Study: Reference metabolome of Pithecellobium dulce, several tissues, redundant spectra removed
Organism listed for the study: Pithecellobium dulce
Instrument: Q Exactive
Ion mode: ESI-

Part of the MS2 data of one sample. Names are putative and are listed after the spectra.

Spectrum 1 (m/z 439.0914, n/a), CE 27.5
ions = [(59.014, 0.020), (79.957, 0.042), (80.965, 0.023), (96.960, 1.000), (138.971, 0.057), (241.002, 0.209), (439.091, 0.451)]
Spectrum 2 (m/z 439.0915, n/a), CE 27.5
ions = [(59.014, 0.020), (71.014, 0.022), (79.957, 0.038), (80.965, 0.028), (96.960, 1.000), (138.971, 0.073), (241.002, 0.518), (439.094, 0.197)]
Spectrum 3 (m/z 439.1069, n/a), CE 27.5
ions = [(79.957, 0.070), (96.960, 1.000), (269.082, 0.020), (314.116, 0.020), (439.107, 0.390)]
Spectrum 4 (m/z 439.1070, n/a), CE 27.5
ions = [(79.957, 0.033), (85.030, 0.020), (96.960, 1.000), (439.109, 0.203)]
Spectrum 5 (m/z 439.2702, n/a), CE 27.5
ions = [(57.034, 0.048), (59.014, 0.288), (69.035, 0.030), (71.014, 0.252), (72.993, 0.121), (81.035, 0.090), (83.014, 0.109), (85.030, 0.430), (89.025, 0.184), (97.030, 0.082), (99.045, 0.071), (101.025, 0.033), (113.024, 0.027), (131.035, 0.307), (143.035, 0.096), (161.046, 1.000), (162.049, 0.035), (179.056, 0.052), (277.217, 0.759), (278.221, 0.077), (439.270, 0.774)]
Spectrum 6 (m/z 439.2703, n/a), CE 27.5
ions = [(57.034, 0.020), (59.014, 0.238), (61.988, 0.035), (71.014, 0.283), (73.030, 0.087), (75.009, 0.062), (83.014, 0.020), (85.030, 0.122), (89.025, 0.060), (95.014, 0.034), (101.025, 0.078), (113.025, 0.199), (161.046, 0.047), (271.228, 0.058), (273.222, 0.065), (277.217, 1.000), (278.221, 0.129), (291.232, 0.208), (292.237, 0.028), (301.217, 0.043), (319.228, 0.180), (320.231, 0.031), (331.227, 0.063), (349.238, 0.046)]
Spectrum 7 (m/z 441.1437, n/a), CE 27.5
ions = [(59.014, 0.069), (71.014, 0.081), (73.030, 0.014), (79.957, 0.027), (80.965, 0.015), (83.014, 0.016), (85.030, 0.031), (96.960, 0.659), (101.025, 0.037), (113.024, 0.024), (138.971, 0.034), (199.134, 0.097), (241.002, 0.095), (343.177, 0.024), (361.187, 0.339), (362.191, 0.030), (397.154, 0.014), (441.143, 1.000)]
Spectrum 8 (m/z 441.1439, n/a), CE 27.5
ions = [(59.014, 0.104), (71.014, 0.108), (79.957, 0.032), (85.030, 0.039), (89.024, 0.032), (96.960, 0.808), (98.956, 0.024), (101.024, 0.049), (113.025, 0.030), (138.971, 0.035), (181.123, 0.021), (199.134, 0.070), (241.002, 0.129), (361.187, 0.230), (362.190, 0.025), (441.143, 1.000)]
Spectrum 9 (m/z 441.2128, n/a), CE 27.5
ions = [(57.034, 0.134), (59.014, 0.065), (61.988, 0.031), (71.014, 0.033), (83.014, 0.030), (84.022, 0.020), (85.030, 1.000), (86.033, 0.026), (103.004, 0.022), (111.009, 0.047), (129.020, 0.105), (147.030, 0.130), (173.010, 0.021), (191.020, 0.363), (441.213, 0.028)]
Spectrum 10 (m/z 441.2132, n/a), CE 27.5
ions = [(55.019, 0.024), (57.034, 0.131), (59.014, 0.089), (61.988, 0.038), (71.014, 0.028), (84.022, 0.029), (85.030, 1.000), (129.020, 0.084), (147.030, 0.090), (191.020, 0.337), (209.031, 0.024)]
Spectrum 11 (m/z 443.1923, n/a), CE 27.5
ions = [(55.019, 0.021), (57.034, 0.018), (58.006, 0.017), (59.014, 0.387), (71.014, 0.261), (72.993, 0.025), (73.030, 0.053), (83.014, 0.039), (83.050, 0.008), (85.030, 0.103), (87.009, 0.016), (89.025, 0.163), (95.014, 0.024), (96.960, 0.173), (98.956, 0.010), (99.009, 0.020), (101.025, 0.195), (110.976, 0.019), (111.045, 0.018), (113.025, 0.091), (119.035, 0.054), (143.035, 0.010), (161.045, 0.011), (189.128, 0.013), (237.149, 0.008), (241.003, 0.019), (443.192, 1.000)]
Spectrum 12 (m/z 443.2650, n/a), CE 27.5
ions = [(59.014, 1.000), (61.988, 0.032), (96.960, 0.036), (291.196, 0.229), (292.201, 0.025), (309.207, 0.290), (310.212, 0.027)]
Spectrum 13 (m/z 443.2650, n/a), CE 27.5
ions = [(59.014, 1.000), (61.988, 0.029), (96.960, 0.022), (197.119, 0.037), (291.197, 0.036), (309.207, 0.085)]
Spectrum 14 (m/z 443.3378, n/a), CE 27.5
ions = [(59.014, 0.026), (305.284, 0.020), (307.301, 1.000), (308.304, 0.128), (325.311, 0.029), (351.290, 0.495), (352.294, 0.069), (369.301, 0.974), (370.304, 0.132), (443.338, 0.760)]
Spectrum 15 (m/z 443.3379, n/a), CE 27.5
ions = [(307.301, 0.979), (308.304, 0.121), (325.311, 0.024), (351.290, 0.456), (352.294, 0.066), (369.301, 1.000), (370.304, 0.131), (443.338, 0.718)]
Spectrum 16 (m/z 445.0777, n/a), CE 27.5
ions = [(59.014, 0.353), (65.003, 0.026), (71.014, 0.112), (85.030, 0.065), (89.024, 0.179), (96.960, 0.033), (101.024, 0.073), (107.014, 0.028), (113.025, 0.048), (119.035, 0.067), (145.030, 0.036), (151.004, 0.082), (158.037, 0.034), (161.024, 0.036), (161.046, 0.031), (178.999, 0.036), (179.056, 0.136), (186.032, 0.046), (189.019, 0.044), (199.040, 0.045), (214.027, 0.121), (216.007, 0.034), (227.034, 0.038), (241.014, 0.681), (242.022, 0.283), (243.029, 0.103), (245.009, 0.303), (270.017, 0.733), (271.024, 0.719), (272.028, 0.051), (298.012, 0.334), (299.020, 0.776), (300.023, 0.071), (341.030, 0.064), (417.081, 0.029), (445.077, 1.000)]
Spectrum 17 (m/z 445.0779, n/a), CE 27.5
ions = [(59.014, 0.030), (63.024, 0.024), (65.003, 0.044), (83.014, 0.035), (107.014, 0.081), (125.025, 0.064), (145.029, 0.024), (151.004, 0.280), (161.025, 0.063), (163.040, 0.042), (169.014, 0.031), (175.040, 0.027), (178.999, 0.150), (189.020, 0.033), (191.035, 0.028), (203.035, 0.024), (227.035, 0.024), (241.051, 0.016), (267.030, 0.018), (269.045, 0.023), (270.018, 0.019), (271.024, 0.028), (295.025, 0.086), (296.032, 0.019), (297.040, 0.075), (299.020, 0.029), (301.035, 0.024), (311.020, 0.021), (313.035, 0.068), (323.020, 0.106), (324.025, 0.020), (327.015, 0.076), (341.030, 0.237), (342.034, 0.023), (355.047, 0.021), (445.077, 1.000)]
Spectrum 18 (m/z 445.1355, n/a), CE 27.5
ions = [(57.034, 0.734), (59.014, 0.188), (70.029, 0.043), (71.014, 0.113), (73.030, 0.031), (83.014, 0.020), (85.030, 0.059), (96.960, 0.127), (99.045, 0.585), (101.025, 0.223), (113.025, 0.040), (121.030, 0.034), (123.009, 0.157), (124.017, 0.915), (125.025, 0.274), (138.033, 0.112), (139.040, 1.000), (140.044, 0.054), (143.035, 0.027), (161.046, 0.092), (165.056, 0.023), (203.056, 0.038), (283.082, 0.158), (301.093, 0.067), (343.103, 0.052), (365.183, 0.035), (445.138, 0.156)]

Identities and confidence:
1 (439.0914): Likely formula C16H24O12S ([M-H]-, ion C16H23O12S-).
Assigned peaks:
439.091 C16H23O12S- (precursor)
241.002 C6H9O8S-
138.971 C2H3O5S-
96.960 HO4S-
2 (439.0915): Likely formula C16H24O12S ([M-H]-, ion C16H23O12S-).
Assigned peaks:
439.094 C16H23O12S- (precursor)
241.002 C6H9O8S-
138.971 C2H3O5S-
96.960 HO4S-
3 (439.1069): Likely formula C20H24O9S ([M-H]-, ion C20H23O9S-).
Structure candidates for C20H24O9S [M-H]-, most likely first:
COc1cc(C2Oc3c(OC)cc(CCCO)cc3C2COS(=O)(=O)O)ccc1O (in silico) 11%
COc1cc(C2c3cc(O)c(OC)cc3CC(CO)C2COS(=O)(=O)O)ccc1O 4%
something else 85%
Assigned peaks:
439.107 C20H23O9S- (precursor)
96.960 HO4S-
4 (439.1070): Likely formula C20H24O9S ([M-H]-, ion C20H23O9S-).
Structure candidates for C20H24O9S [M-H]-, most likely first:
COc1cc(C2Oc3c(OC)cc(CCCO)cc3C2COS(=O)(=O)O)ccc1O (in silico) 11%
COc1cc(C2c3cc(O)c(OC)cc3CC(CO)C2COS(=O)(=O)O)ccc1O 4%
something else 85%
Assigned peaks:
439.109 C20H23O9S- (precursor)
96.960 HO4S-
5 (439.2702): The ion is C24H39O7-.
Assigned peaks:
439.270 C24H39O7- (precursor)
277.217 C18H29O2-
179.056 C6H11O6-
161.046 C6H9O5-
143.035 C6H7O4-
131.035 C5H7O4-
99.045 C5H7O2-
97.030 C5H5O2-
89.025 C3H5O3-
85.030 C4H5O2-
83.014 C4H3O2-
81.035 C5H5O-
72.993 C2HO3-
71.014 C3H3O2-
59.014 C2H3O2-
57.034 C3H5O-
6 (439.2703): Likely formula C24H40O7 ([M-H]-, ion C24H39O7-).
Assigned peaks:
349.238 C21H33O4-
331.227 C21H31O3-
319.228 C20H31O3-
301.217 C20H29O2-
291.232 C19H31O2-
277.217 C18H29O2-
273.222 C19H29O-
271.228 C16H31O3-
161.046 C6H9O5-
113.025 C5H5O3-
101.025 C4H5O3-
89.025 C3H5O3-
85.030 C4H5O2-
75.009 C2H3O3-
73.030 C3H5O2-
71.014 C3H3O2-
59.014 C2H3O2-
7 (441.1437): Likely formula C17H30O11S ([M-H]-, ion C17H29O11S-).
Assigned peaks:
441.143 C17H29O11S- (precursor)
361.187 C17H29O8-
241.002 C6H9O8S-
199.134 C11H19O3-
138.971 C2H3O5S-
101.025 C4H5O3-
96.960 HO4S-
85.030 C4H5O2-
71.014 C3H3O2-
59.014 C2H3O2-
8 (441.1439): Likely formula C17H30O11S ([M-H]-, ion C17H29O11S-).
Assigned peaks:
441.143 C17H29O11S- (precursor)
361.187 C17H29O8-
241.002 C6H9O8S-
199.134 C11H19O3-
138.971 C2H3O5S-
101.024 C4H5O3-
96.960 HO4S-
85.030 C4H5O2-
71.014 C3H3O2-
59.014 C2H3O2-
9 (441.2128): Likely formula C22H34O9 ([M-H]-, ion C22H33O9-).
Assigned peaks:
441.213 C22H33O9- (precursor)
191.020 C6H7O7-
147.030 C5H7O5-
129.020 C5H5O4-
111.009 C5H3O3-
85.030 C4H5O2-
59.014 C2H3O2-
57.034 C3H5O-
10 (441.2132): Likely formula C22H34O9 ([M-H]-, ion C22H33O9-).
Assigned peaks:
191.020 C6H7O7-
147.030 C5H7O5-
129.020 C5H5O4-
85.030 C4H5O2-
59.014 C2H3O2-
57.034 C3H5O-
11 (443.1923): Likely formula C21H32O10 ([M-H]-, ion C21H31O10-). Class: Prenol lipids.
Structure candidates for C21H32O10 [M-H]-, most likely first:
dihydrophaseic acid 4-O-glucoside, CC(C=CC1(O)C2(C)COC1(C)CC(OC1OC(CO)C(O)C(O)C1O)C2)=CC(=O)O 16%
something else 84%
Assigned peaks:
443.192 C21H31O10- (precursor)
119.035 C4H7O4-
113.025 C5H5O3-
111.045 C6H7O2-
101.025 C4H5O3-
99.009 C4H3O3-
95.014 C5H3O2-
89.025 C3H5O3-
87.009 C3H3O3-
85.030 C4H5O2-
83.014 C4H3O2-
73.030 C3H5O2-
72.993 C2HO3-
71.014 C3H3O2-
59.014 C2H3O2-
57.034 C3H5O-
55.019 C3H3O-
12 (443.2650): The ion is C23H39O8-.
Assigned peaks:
309.207 C18H29O4-
291.196 C18H27O3-
59.014 C2H3O2-
13 (443.2650): The ion is C23H39O8-.
Assigned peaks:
309.207 C18H29O4-
59.014 C2H3O2-
14 (443.3378): The ion is C25H47O6-.
Assigned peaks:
443.338 C25H47O6- (precursor)
369.301 C22H41O4-
351.290 C22H39O3-
307.301 C21H39O-
15 (443.3379): The ion is C25H47O6-.
Assigned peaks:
443.338 C25H47O6- (precursor)
369.301 C22H41O4-
351.290 C22H39O3-
307.301 C21H39O-
16 (445.0777): Likely formula C21H18O11 ([M-H]-, ion C21H17O11-).
Assigned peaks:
445.077 C21H17O11- (precursor)
341.030 C17H9O8-
227.034 C13H7O4-
199.040 C12H7O3-
161.024 C9H5O3-
145.030 C9H5O2-
119.035 C4H7O4-
113.025 C5H5O3-
101.024 C4H5O3-
89.024 C3H5O3-
85.030 C4H5O2-
71.014 C3H3O2-
59.014 C2H3O2-
17 (445.0779): Likely formula C21H18O11 ([M-H]-, ion C21H17O11-).
Assigned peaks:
445.077 C21H17O11- (precursor)
355.047 C18H11O8-
341.030 C17H9O8-
313.035 C16H9O7-
301.035 C15H9O7-
297.040 C16H9O6-
269.045 C15H9O5-
241.051 C14H9O4-
227.035 C13H7O4-
203.035 C11H7O4-
191.035 C10H7O4-
175.040 C10H7O3-
169.014 C7H5O5-
163.040 C9H7O3-
161.025 C9H5O3-
145.029 C9H5O2-
125.025 C6H5O3-
83.014 C4H3O2-
65.003 C4HO-
63.024 C5H3-
59.014 C2H3O2-
18 (445.1355): Likely formula C19H26O12 ([M-H]-, ion C19H25O12-). Class: Saccharolipids.
Structure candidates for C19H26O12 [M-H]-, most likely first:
COc1cc(OC2OC(COC(=O)CC(C)(O)CC(=O)O)C(O)C(O)C2O)ccc1O 20%
COc1cc(O)ccc1OC1OC(COC(=O)CC(C)(O)CC(=O)O)C(O)C(O)C1O (in silico) 3%
something else 77%
Assigned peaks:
445.138 C19H25O12- (precursor)
343.103 C15H19O9-
301.093 C13H17O8-
283.082 C13H15O7-
161.046 C6H9O5-
139.040 C7H7O3-
138.033 C7H6O3-•
125.025 C6H5O3-
124.017 C6H4O3-•
113.025 C5H5O3-
101.025 C4H5O3-
99.045 C5H7O2-
85.030 C4H5O2-
71.014 C3H3O2-
59.014 C2H3O2-
57.034 C3H5O-
